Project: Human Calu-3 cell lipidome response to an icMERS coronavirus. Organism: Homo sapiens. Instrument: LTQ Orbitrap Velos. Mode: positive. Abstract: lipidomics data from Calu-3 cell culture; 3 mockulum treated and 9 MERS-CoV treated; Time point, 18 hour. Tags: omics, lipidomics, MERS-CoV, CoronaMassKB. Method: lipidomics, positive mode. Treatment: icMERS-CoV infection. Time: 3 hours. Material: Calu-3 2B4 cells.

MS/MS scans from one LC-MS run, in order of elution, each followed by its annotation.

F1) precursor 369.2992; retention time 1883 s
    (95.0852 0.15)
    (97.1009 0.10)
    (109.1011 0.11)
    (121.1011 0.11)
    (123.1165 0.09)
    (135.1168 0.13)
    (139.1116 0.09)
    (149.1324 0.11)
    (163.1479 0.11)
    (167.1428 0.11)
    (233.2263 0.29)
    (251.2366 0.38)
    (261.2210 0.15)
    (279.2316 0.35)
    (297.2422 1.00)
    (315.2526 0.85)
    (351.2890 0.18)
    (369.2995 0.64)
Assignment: The ion is C22H41O4+. Confidence 0.92.
Structure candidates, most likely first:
  1,6-dioxacyclotetracosane-7,24-dione, O=C1CCCCCCCCCCCCCCCCC(=O)OCCCCO1 as [M+H]+, p=0.25
  O=C(O)CCCCCCCCCCCCCCCCC(=O)OCCCCO as [M+H-H2O]+ (in silico), p=0.04
  other, p=0.71
Peaks:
  95.0852 = C7H11+
  97.1009 = C7H13+
  109.1011 = C8H13+
  121.1011 = C9H13+
  123.1165 = C9H15+
  135.1168 = C10H15+
  139.1116 = C9H15O+
  149.1324 = C11H17+
  163.1479 = C12H19+
  167.1428 = C11H19O+
  233.2263 = C17H29+
  251.2366 = C17H31O+
  279.2316 = C18H31O2+ (C4H10O2 lost)
  297.2422 = C18H33O3+ (C4H8O lost)
  315.2526 = C18H35O4+ (C4H6 lost)
  351.2890 = C22H39O3+ (H2O lost)
  369.2995 = C22H41O4+ precursor

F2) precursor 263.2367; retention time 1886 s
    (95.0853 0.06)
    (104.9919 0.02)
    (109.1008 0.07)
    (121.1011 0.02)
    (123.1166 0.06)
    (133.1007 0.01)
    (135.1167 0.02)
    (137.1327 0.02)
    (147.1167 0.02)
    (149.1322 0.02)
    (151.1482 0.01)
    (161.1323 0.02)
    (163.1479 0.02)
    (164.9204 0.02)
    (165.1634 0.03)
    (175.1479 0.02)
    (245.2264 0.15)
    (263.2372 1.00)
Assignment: The ion is C18H31O+. Likely class: Fatty Acyls. Confidence 1.00.
Peaks:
  95.0853 = C7H11+
  109.1008 = C8H13+
  121.1011 = C9H13+
  123.1166 = C9H15+
  133.1007 = C10H13+
  135.1167 = C10H15+
  137.1327 = C10H17+
  147.1167 = C11H15+
  149.1322 = C11H17+
  151.1482 = C11H19+
  161.1323 = C12H17+
  163.1479 = C12H19+
  165.1634 = C12H21+ (C6H10O lost)
  175.1479 = C13H19+ (C5H12O lost)
  245.2264 = C18H29+ (H2O lost)
  263.2372 = C18H31O+ precursor

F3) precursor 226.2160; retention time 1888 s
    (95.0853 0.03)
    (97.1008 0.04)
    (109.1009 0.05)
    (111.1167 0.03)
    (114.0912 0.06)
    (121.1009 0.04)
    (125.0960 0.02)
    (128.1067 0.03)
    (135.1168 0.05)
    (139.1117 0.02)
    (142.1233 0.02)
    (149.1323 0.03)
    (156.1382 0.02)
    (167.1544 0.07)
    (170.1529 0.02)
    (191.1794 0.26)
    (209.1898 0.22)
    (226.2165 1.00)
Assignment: The ion is C14H28NO+. Likely class: Fatty Acyls. Confidence 0.92.
Peaks:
  95.0853 = C7H11+
  97.1008 = C7H13+
  109.1009 = C8H13+
  111.1167 = C8H15+
  114.0912 = C6H12NO+
  121.1009 = C9H13+
  125.0960 = C8H13O+
  128.1067 = C7H14NO+ (C7H14 lost)
  139.1117 = C9H15O+ (C5H13N lost)
  142.1233 = C8H16NO+ (C6H12 lost)
  149.1323 = C11H17+ (C3H11NO lost)
  156.1382 = C9H18NO+ (C5H10 lost)
  170.1529 = C10H20NO+ (C4H8 lost)
  191.1794 = C14H23+ (H2O + NH3 lost)
  209.1898 = C14H25O+ (NH3 lost)
  226.2165 = C14H28NO+ precursor

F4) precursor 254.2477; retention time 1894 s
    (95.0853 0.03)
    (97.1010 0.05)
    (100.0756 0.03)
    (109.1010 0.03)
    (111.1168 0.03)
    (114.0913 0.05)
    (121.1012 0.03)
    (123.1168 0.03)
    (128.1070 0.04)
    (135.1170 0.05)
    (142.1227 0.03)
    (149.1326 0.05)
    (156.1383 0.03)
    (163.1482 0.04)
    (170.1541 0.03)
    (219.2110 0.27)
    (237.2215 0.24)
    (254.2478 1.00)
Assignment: C16H32NO+; most likely C16H31NO as [M+H]+. No structure assigned. Likely class: Fatty Acyls. Confidence 0.91.
Peaks:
  95.0853 = C7H11+
  97.1010 = C7H13+
  100.0756 = C5H10NO+
  109.1010 = C8H13+
  111.1168 = C8H15+
  114.0913 = C6H12NO+
  121.1012 = C9H13+
  123.1168 = C9H15+
  128.1070 = C7H14NO+
  135.1170 = C10H15+
  142.1227 = C8H16NO+
  156.1383 = C9H18NO+ (C7H14 lost)
  170.1541 = C10H20NO+ (C6H12 lost)
  219.2110 = C16H27+ (H2O + NH3 lost)
  237.2215 = C16H29O+ (NH3 lost)
  254.2478 = C16H32NO+ precursor

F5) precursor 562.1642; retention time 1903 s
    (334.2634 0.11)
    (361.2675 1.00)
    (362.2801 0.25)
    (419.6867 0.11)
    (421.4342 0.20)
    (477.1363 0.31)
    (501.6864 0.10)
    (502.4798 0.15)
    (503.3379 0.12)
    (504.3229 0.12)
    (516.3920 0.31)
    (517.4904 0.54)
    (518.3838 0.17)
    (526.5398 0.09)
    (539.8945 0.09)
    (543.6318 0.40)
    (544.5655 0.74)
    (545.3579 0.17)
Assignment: No confident match or formula.

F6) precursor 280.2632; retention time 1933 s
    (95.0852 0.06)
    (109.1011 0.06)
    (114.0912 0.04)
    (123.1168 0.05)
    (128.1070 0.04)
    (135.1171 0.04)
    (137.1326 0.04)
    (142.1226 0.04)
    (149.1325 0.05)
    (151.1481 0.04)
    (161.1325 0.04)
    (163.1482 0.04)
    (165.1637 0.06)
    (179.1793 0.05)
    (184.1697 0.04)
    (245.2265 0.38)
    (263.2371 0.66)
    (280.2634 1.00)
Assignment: The ion is C18H34NO+. Likely class: Fatty Acyls. Confidence 1.00.
Peaks:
  95.0852 = C7H11+
  109.1011 = C8H13+
  114.0912 = C6H12NO+
  123.1168 = C9H15+
  128.1070 = C7H14NO+
  135.1171 = C10H15+
  137.1326 = C10H17+
  142.1226 = C8H16NO+
  149.1325 = C11H17+
  151.1481 = C11H19+
  163.1482 = C12H19+
  165.1637 = C12H21+
  179.1793 = C13H23+
  184.1697 = C11H22NO+ (C7H12 lost)
  245.2265 = C18H29+ (H2O + NH3 lost)
  263.2371 = C18H31O+ (NH3 lost)
  280.2634 = C18H34NO+ precursor

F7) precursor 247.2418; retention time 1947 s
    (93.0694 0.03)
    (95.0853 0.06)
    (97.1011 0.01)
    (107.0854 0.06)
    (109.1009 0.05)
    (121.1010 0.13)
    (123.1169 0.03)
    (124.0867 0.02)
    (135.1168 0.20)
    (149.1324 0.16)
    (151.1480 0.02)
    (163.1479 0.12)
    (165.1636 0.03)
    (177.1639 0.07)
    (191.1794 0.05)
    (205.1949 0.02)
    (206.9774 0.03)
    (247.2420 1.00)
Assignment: The ion is C18H31+. Confidence 1.00.
Peaks:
  93.0694 = C7H9+
  95.0853 = C7H11+
  97.1011 = C7H13+
  107.0854 = C8H11+
  109.1009 = C8H13+
  121.1010 = C9H13+
  123.1169 = C9H15+
  135.1168 = C10H15+
  149.1324 = C11H17+ (C7H14 lost)
  151.1480 = C11H19+ (C7H12 lost)
  163.1479 = C12H19+ (C6H12 lost)
  165.1636 = C12H21+ (C6H10 lost)
  177.1639 = C13H21+ (C5H10 lost)
  191.1794 = C14H23+ (C4H8 lost)
  205.1949 = C15H25+ (C3H6 lost)
  247.2420 = C18H31+ precursor

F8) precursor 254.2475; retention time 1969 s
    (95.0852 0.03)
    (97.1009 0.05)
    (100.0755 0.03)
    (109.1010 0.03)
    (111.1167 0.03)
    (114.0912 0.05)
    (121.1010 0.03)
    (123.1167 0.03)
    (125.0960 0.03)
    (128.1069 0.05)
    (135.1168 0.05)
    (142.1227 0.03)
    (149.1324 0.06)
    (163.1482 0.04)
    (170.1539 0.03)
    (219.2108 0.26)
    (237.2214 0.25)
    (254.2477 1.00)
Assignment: C16H32NO+; most likely C16H31NO as [M+H]+. No structure assigned. Likely class: Fatty Acyls. Confidence 0.91.
Peaks:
  95.0852 = C7H11+
  97.1009 = C7H13+
  100.0755 = C5H10NO+
  109.1010 = C8H13+
  111.1167 = C8H15+
  114.0912 = C6H12NO+
  121.1010 = C9H13+
  123.1167 = C9H15+
  125.0960 = C8H13O+
  128.1069 = C7H14NO+
  135.1168 = C10H15+
  142.1227 = C8H16NO+
  170.1539 = C10H20NO+ (C6H12 lost)
  219.2108 = C16H27+ (H2O + NH3 lost)
  237.2214 = C16H29O+ (NH3 lost)
  254.2477 = C16H32NO+ precursor

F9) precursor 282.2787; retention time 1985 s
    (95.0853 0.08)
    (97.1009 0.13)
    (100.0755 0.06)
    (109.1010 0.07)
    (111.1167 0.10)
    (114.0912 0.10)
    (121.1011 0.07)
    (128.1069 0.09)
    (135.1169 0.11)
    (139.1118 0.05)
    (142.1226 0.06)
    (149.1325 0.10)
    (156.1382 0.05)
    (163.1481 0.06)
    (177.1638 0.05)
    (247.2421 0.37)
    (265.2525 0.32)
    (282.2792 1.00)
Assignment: [M+H]+ of FA 18:1 amide, C18H35NO; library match, given at the level the spectrum supports. The chain is known only by its carbons and double bonds. Belongs to fatty acid amide.
Peaks:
  95.0853 = C7H11+
  97.1009 = C7H13+
  100.0755 = C5H10NO+
  109.1010 = C8H13+
  111.1167 = C8H15+
  114.0912 = C6H12NO+
  121.1011 = C9H13+
  128.1069 = C7H14NO+
  135.1169 = C10H15+
  139.1118 = C9H15O+
  142.1226 = C8H16NO+
  149.1325 = C11H17+
  156.1382 = C9H18NO+
  247.2421 = C18H31+ (H2O + NH3 lost)
  265.2525 = C18H33O+ (NH3 lost)
  282.2792 = C18H36NO+ precursor

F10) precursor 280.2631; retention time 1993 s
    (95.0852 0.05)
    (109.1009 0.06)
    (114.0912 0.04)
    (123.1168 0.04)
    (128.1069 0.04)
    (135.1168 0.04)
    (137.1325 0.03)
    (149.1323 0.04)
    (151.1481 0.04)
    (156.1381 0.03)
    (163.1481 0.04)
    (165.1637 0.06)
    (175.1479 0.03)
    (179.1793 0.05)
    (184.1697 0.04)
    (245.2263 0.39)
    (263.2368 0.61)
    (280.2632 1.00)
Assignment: The ion is C18H34NO+. Confidence 1.00.
Peaks:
  95.0852 = C7H11+
  109.1009 = C8H13+
  114.0912 = C6H12NO+
  123.1168 = C9H15+
  128.1069 = C7H14NO+
  135.1168 = C10H15+
  137.1325 = C10H17+
  149.1323 = C11H17+
  151.1481 = C11H19+
  156.1381 = C9H18NO+
  163.1481 = C12H19+
  165.1637 = C12H21+
  179.1793 = C13H23+
  184.1697 = C11H22NO+ (C7H12 lost)
  245.2263 = C18H29+ (H2O + NH3 lost)
  263.2368 = C18H31O+ (NH3 lost)
  280.2632 = C18H34NO+ precursor

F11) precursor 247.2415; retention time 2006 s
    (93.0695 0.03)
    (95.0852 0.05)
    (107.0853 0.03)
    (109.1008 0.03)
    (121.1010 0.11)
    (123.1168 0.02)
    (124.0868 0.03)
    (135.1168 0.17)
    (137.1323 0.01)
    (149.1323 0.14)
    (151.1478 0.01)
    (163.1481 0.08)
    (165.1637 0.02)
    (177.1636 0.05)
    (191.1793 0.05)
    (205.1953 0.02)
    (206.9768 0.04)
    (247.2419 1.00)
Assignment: The ion is C18H31+. Confidence 1.00.
Peaks:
  93.0695 = C7H9+
  95.0852 = C7H11+
  107.0853 = C8H11+
  109.1008 = C8H13+
  121.1010 = C9H13+
  123.1168 = C9H15+
  135.1168 = C10H15+
  137.1323 = C10H17+
  149.1323 = C11H17+ (C7H14 lost)
  151.1478 = C11H19+ (C7H12 lost)
  163.1481 = C12H19+ (C6H12 lost)
  165.1637 = C12H21+ (C6H10 lost)
  177.1636 = C13H21+ (C5H10 lost)
  191.1793 = C14H23+ (C4H8 lost)
  205.1953 = C15H25+ (C3H6 lost)
  247.2419 = C18H31+ precursor

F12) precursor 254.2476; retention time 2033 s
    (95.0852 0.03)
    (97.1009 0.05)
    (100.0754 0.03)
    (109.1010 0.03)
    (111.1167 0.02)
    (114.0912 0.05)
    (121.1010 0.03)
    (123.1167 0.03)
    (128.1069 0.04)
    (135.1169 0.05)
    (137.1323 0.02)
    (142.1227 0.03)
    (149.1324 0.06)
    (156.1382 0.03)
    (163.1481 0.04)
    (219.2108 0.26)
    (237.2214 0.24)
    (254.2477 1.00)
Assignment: C16H32NO+; most likely C16H31NO as [M+H]+. No structure assigned. Likely class: Fatty Acyls. Confidence 0.91.
Peaks:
  95.0852 = C7H11+
  97.1009 = C7H13+
  100.0754 = C5H10NO+
  109.1010 = C8H13+
  111.1167 = C8H15+
  114.0912 = C6H12NO+
  121.1010 = C9H13+
  123.1167 = C9H15+
  128.1069 = C7H14NO+
  135.1169 = C10H15+
  137.1323 = C10H17+
  142.1227 = C8H16NO+
  156.1382 = C9H18NO+ (C7H14 lost)
  219.2108 = C16H27+ (H2O + NH3 lost)
  237.2214 = C16H29O+ (NH3 lost)
  254.2477 = C16H32NO+ precursor

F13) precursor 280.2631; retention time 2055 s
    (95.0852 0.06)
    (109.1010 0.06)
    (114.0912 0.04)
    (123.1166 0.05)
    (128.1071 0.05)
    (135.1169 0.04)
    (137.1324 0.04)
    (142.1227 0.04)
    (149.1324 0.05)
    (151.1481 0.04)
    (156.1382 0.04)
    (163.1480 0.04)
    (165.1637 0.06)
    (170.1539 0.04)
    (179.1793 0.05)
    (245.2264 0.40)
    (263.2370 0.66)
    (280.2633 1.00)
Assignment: The ion is C18H34NO+. Confidence 1.00.
Peaks:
  95.0852 = C7H11+
  109.1010 = C8H13+
  114.0912 = C6H12NO+
  123.1166 = C9H15+
  128.1071 = C7H14NO+
  135.1169 = C10H15+
  137.1324 = C10H17+
  142.1227 = C8H16NO+
  149.1324 = C11H17+
  151.1481 = C11H19+
  156.1382 = C9H18NO+
  163.1480 = C12H19+
  165.1637 = C12H21+
  170.1539 = C10H20NO+
  179.1793 = C13H23+
  245.2264 = C18H29+ (H2O + NH3 lost)
  263.2370 = C18H31O+ (NH3 lost)
  280.2633 = C18H34NO+ precursor

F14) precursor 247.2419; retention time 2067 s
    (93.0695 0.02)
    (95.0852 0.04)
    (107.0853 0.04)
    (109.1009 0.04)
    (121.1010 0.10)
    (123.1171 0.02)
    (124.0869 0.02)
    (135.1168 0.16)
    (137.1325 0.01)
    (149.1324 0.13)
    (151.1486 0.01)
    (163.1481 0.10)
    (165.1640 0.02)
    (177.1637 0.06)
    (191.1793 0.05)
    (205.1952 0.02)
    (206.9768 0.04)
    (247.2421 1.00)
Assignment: The ion is C18H31+. Confidence 1.00.
Peaks:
  93.0695 = C7H9+
  95.0852 = C7H11+
  107.0853 = C8H11+
  109.1009 = C8H13+
  121.1010 = C9H13+
  123.1171 = C9H15+
  135.1168 = C10H15+
  137.1325 = C10H17+
  149.1324 = C11H17+ (C7H14 lost)
  151.1486 = C11H19+ (C7H12 lost)
  163.1481 = C12H19+ (C6H12 lost)
  165.1640 = C12H21+ (C6H10 lost)
  177.1637 = C13H21+ (C5H10 lost)
  191.1793 = C14H23+ (C4H8 lost)
  205.1952 = C15H25+ (C3H6 lost)
  247.2421 = C18H31+ precursor

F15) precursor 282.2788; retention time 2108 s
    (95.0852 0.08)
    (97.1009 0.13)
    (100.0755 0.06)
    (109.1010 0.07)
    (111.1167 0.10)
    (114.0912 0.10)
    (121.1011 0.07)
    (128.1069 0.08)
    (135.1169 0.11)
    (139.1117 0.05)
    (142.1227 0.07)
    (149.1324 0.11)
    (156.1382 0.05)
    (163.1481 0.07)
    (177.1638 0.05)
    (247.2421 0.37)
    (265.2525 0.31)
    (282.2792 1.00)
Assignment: [M+H]+ of FA 18:1 amide, C18H35NO; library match, given at the level the spectrum supports. Double-bond position and branching are not determined.
Peaks:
  95.0852 = C7H11+
  97.1009 = C7H13+
  100.0755 = C5H10NO+
  109.1010 = C8H13+
  111.1167 = C8H15+
  114.0912 = C6H12NO+
  121.1011 = C9H13+
  128.1069 = C7H14NO+
  135.1169 = C10H15+
  139.1117 = C9H15O+
  142.1227 = C8H16NO+
  149.1324 = C11H17+
  156.1382 = C9H18NO+
  247.2421 = C18H31+ (H2O + NH3 lost)
  265.2525 = C18H33O+ (NH3 lost)
  282.2792 = C18H36NO+ precursor

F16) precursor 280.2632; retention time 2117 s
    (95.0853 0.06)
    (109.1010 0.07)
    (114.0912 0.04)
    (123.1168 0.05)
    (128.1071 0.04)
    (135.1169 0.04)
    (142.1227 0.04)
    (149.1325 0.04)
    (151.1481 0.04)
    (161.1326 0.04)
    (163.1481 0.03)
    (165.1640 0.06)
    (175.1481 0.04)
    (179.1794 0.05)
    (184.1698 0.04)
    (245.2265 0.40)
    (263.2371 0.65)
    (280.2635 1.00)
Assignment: The ion is C18H34NO+. Confidence 1.00.
Peaks:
  95.0853 = C7H11+
  109.1010 = C8H13+
  114.0912 = C6H12NO+
  123.1168 = C9H15+
  128.1071 = C7H14NO+
  135.1169 = C10H15+
  142.1227 = C8H16NO+
  149.1325 = C11H17+
  151.1481 = C11H19+
  163.1481 = C12H19+
  165.1640 = C12H21+
  179.1794 = C13H23+
  184.1698 = C11H22NO+ (C7H12 lost)
  245.2265 = C18H29+ (H2O + NH3 lost)
  263.2371 = C18H31O+ (NH3 lost)
  280.2635 = C18H34NO+ precursor

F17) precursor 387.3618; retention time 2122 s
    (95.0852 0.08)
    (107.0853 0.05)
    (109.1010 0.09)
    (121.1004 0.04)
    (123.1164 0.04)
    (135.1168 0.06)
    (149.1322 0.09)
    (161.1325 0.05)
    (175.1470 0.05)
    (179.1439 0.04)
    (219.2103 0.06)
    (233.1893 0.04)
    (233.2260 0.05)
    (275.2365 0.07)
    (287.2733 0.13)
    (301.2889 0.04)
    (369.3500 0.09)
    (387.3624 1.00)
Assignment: The ion is C27H47O+. Likely class: Steroids and steroid derivatives. Confidence 1.00.
Peaks:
  95.0852 = C7H11+
  107.0853 = C8H11+
  109.1010 = C8H13+
  121.1004 = C9H13+
  123.1164 = C9H15+
  135.1168 = C10H15+
  149.1322 = C11H17+
  161.1325 = C12H17+
  179.1439 = C12H19O+
  219.2103 = C16H27+
  233.1893 = C16H25O+
  233.2260 = C17H29+
  275.2365 = C19H31O+
  287.2733 = C21H35+
  301.2889 = C22H37+ (C5H10O lost)
  369.3500 = C27H45+ (H2O lost)
  387.3624 = C27H47O+ precursor

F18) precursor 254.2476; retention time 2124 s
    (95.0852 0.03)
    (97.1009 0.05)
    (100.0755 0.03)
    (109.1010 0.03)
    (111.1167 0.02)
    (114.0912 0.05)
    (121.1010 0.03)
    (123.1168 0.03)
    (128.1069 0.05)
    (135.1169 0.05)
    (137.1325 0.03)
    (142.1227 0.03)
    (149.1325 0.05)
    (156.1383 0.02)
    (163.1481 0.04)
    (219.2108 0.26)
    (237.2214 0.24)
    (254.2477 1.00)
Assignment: C16H32NO+; most likely C16H31NO as [M+H]+. No structure assigned. Likely class: Fatty Acyls. Confidence 0.91.
Peaks:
  95.0852 = C7H11+
  97.1009 = C7H13+
  100.0755 = C5H10NO+
  109.1010 = C8H13+
  111.1167 = C8H15+
  114.0912 = C6H12NO+
  121.1010 = C9H13+
  123.1168 = C9H15+
  128.1069 = C7H14NO+
  135.1169 = C10H15+
  137.1325 = C10H17+
  142.1227 = C8H16NO+
  156.1383 = C9H18NO+ (C7H14 lost)
  219.2108 = C16H27+ (H2O + NH3 lost)
  237.2214 = C16H29O+ (NH3 lost)
  254.2477 = C16H32NO+ precursor

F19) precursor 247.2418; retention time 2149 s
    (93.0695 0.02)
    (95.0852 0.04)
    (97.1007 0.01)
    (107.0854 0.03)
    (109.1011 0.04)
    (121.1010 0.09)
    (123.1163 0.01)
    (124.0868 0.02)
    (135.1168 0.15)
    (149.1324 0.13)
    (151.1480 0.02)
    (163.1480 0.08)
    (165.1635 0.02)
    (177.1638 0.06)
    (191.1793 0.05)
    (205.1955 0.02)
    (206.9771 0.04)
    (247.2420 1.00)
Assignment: The ion is C18H31+. Confidence 1.00.
Peaks:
  93.0695 = C7H9+
  95.0852 = C7H11+
  97.1007 = C7H13+
  107.0854 = C8H11+
  109.1011 = C8H13+
  121.1010 = C9H13+
  123.1163 = C9H15+
  135.1168 = C10H15+
  149.1324 = C11H17+ (C7H14 lost)
  151.1480 = C11H19+ (C7H12 lost)
  163.1480 = C12H19+ (C6H12 lost)
  165.1635 = C12H21+ (C6H10 lost)
  177.1638 = C13H21+ (C5H10 lost)
  191.1793 = C14H23+ (C4H8 lost)
  205.1955 = C15H25+ (C3H6 lost)
  247.2420 = C18H31+ precursor

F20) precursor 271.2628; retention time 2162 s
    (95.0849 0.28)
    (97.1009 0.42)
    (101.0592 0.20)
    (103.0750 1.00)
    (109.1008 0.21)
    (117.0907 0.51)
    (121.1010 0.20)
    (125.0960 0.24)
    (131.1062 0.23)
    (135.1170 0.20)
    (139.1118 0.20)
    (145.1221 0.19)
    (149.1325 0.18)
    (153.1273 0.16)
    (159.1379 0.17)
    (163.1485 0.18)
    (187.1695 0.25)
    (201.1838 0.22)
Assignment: The ion is C17H35O2+. Likely class: Fatty Acyls. Confidence 1.00.
Peaks:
  95.0849 = C7H11+
  97.1009 = C7H13+
  101.0592 = C5H9O2+
  103.0750 = C5H11O2+
  109.1008 = C8H13+
  117.0907 = C6H13O2+
  121.1010 = C9H13+
  125.0960 = C8H13O+
  131.1062 = C7H15O2+
  135.1170 = C10H15+
  139.1118 = C9H15O+
  145.1221 = C8H17O2+
  149.1325 = C11H17+
  159.1379 = C9H19O2+
  187.1695 = C11H23O2+ (C6H12 lost)

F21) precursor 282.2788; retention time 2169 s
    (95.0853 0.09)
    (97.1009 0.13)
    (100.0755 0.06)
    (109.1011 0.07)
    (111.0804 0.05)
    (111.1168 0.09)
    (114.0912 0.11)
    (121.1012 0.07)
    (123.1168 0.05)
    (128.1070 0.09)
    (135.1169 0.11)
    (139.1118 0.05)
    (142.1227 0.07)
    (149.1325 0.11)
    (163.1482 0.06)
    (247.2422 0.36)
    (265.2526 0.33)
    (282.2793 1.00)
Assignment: Lipid FA 18:1 amide (C18H35NO, [M+H]+), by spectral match.
Peaks:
  95.0853 = C7H11+
  97.1009 = C7H13+
  100.0755 = C5H10NO+
  109.1011 = C8H13+
  111.0804 = C7H11O+
  111.1168 = C8H15+
  114.0912 = C6H12NO+
  121.1012 = C9H13+
  123.1168 = C9H15+
  128.1070 = C7H14NO+
  135.1169 = C10H15+
  139.1118 = C9H15O+
  142.1227 = C8H16NO+
  149.1325 = C11H17+
  247.2422 = C18H31+ (H2O + NH3 lost)
  265.2526 = C18H33O+ (NH3 lost)
  282.2793 = C18H36NO+ precursor

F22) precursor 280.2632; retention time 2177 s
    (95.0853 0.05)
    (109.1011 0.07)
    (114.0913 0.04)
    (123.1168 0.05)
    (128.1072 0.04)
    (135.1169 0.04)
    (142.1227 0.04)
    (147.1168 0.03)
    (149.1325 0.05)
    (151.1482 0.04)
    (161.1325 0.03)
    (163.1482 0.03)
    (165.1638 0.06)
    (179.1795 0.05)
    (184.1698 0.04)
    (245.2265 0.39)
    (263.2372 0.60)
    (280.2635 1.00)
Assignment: The ion is C18H34NO+. Confidence 1.00.
Peaks:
  95.0853 = C7H11+
  109.1011 = C8H13+
  114.0913 = C6H12NO+
  123.1168 = C9H15+
  128.1072 = C7H14NO+
  135.1169 = C10H15+
  142.1227 = C8H16NO+
  147.1168 = C11H15+
  149.1325 = C11H17+
  151.1482 = C11H19+
  163.1482 = C12H19+
  165.1638 = C12H21+
  179.1795 = C13H23+
  184.1698 = C11H22NO+ (C7H12 lost)
  245.2265 = C18H29+ (H2O + NH3 lost)
  263.2372 = C18H31O+ (NH3 lost)
  280.2635 = C18H34NO+ precursor

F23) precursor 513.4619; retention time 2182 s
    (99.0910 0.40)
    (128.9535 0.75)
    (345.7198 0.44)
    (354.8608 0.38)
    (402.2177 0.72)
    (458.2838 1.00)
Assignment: No confident match or formula.

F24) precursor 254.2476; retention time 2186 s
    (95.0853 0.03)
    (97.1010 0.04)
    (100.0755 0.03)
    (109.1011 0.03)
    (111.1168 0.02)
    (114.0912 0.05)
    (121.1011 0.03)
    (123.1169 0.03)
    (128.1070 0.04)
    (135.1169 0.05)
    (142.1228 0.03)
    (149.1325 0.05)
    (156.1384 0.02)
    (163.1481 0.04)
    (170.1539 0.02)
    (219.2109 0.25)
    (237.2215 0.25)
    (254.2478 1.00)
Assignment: C16H32NO+; most likely C16H31NO as [M+H]+. No structure assigned. Confidence 0.91.
Peaks:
  95.0853 = C7H11+
  97.1010 = C7H13+
  100.0755 = C5H10NO+
  109.1011 = C8H13+
  111.1168 = C8H15+
  114.0912 = C6H12NO+
  121.1011 = C9H13+
  123.1169 = C9H15+
  128.1070 = C7H14NO+
  135.1169 = C10H15+
  142.1228 = C8H16NO+
  156.1384 = C9H18NO+ (C7H14 lost)
  170.1539 = C10H20NO+ (C6H12 lost)
  219.2109 = C16H27+ (H2O + NH3 lost)
  237.2215 = C16H29O+ (NH3 lost)
  254.2478 = C16H32NO+ precursor

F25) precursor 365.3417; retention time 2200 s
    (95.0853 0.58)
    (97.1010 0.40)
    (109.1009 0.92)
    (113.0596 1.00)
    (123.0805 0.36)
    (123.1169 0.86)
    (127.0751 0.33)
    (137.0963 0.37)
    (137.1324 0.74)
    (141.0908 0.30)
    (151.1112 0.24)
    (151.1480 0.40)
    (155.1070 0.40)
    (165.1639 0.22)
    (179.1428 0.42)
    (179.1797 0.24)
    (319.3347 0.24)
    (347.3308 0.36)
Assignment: The ion is C24H45O2+. Confidence 0.96.
Peaks:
  95.0853 = C7H11+
  97.1010 = C7H13+
  109.1009 = C8H13+
  113.0596 = C6H9O2+
  123.0805 = C8H11O+
  123.1169 = C9H15+
  127.0751 = C7H11O2+
  137.0963 = C9H13O+
  137.1324 = C10H17+
  141.0908 = C8H13O2+
  151.1112 = C10H15O+
  151.1480 = C11H19+
  155.1070 = C9H15O2+
  165.1639 = C12H21+
  179.1428 = C12H19O+
  179.1797 = C13H23+
  319.3347 = C23H43+ (CH2O2 lost)
  347.3308 = C24H43O+ (H2O lost)

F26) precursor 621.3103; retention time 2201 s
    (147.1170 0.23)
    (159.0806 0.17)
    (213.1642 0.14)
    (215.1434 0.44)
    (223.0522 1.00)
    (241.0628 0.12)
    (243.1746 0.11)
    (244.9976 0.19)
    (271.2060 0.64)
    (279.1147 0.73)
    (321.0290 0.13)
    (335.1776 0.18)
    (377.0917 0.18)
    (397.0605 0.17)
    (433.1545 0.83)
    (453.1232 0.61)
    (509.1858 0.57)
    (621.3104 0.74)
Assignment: C33H51O7P2+; most likely C33H50O7P2 as [M+H]+. No structure assigned. Likely class: Benzene and substituted derivatives. Confidence 0.95.
Structure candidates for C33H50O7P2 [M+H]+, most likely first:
  CC(C)(C)c1ccc(OP2OCC3(CO2)COP(=O)(Oc2ccc(C(C)(C)C)cc2C(C)(C)C)OC3)c(C(C)(C)C)c1, p=0.30
  CC(C)(C)c1ccc(OP2(=O)OCC3(CO2)COP(=O)(c2ccc(C(C)(C)C)cc2C(C)(C)C)OC3)c(C(C)(C)C)c1 (in silico), p=0.04
  other, p=0.66
Peaks:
  147.1170 = C11H15+
  159.0806 = C11H11O+
  213.1642 = C16H21+
  215.1434 = C15H19O+
  223.0522 = C11H12O3P+
  241.0628 = C11H14O4P+
  243.1746 = C17H23O+
  244.9976 = C5H11O7P2+
  271.2060 = C19H27O+
  279.1147 = C15H20O3P+
  321.0290 = C11H15O7P2+
  335.1776 = C19H28O3P+
  377.0917 = C15H23O7P2+
  397.0605 = C17H19O7P2+
  433.1545 = C19H31O7P2+
  453.1232 = C21H27O7P2+
  509.1858 = C25H35O7P2+
  621.3104 = C33H51O7P2+ precursor

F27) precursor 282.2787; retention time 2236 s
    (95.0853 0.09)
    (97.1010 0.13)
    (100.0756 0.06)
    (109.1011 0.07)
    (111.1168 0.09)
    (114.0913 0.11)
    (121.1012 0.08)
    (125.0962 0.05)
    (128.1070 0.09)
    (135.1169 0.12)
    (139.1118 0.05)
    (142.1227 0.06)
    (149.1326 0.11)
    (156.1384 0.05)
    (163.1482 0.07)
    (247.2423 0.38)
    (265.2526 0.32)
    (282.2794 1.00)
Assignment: C18H35NO, seen as [M+H]+: FA 18:1 amide. Class: fatty acid amide.
Peaks:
  95.0853 = C7H11+
  97.1010 = C7H13+
  100.0756 = C5H10NO+
  109.1011 = C8H13+
  111.1168 = C8H15+
  114.0913 = C6H12NO+
  121.1012 = C9H13+
  125.0962 = C8H13O+
  128.1070 = C7H14NO+
  135.1169 = C10H15+
  139.1118 = C9H15O+
  142.1227 = C8H16NO+
  149.1326 = C11H17+
  156.1384 = C9H18NO+
  247.2423 = C18H31+ (H2O + NH3 lost)
  265.2526 = C18H33O+ (NH3 lost)
  282.2794 = C18H36NO+ precursor

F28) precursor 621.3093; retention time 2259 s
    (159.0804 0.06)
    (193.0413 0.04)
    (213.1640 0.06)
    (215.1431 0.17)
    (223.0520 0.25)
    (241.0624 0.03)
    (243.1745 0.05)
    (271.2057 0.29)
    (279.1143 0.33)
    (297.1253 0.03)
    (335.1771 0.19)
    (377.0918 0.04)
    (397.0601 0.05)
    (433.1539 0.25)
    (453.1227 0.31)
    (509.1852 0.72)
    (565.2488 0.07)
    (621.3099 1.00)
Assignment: C33H51O7P2+; most likely C33H50O7P2 as [M+H]+. No structure assigned. Likely class: Benzene and substituted derivatives. Confidence 0.96.
Structure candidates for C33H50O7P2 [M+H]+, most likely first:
  CC(C)(C)c1ccc(OP2OCC3(CO2)COP(=O)(Oc2ccc(C(C)(C)C)cc2C(C)(C)C)OC3)c(C(C)(C)C)c1, p=0.30
  CC(C)(C)c1ccc(OP2(=O)OCC3(CO2)COP(=O)(c2ccc(C(C)(C)C)cc2C(C)(C)C)OC3)c(C(C)(C)C)c1 (in silico), p=0.04
  other, p=0.66
Peaks:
  159.0804 = C11H11O+
  213.1640 = C16H21+
  215.1431 = C15H19O+
  223.0520 = C11H12O3P+
  241.0624 = C11H14O4P+
  243.1745 = C17H23O+
  271.2057 = C19H27O+
  279.1143 = C15H20O3P+
  297.1253 = C15H22O4P+
  335.1771 = C19H28O3P+
  377.0918 = C15H23O7P2+
  397.0601 = C17H19O7P2+
  433.1539 = C19H31O7P2+
  453.1227 = C21H27O7P2+
  509.1852 = C25H35O7P2+
  565.2488 = C29H43O7P2+ (C4H8 lost)
  621.3099 = C33H51O7P2+ precursor

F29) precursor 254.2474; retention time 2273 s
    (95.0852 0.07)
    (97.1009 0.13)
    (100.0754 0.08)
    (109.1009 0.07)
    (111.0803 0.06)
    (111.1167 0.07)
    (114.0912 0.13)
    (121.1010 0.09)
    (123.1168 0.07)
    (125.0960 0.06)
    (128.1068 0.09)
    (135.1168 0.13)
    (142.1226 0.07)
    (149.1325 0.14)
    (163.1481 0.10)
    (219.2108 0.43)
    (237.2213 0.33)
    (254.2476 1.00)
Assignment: C16H32NO+; most likely C16H31NO as [M+H]+. No structure assigned. Likely class: Fatty Acyls. Confidence 0.91.
Peaks:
  95.0852 = C7H11+
  97.1009 = C7H13+
  100.0754 = C5H10NO+
  109.1009 = C8H13+
  111.0803 = C7H11O+
  111.1167 = C8H15+
  114.0912 = C6H12NO+
  121.1010 = C9H13+
  123.1168 = C9H15+
  125.0960 = C8H13O+
  128.1068 = C7H14NO+
  135.1168 = C10H15+
  142.1226 = C8H16NO+
  219.2108 = C16H27+ (H2O + NH3 lost)
  237.2213 = C16H29O+ (NH3 lost)
  254.2476 = C16H32NO+ precursor
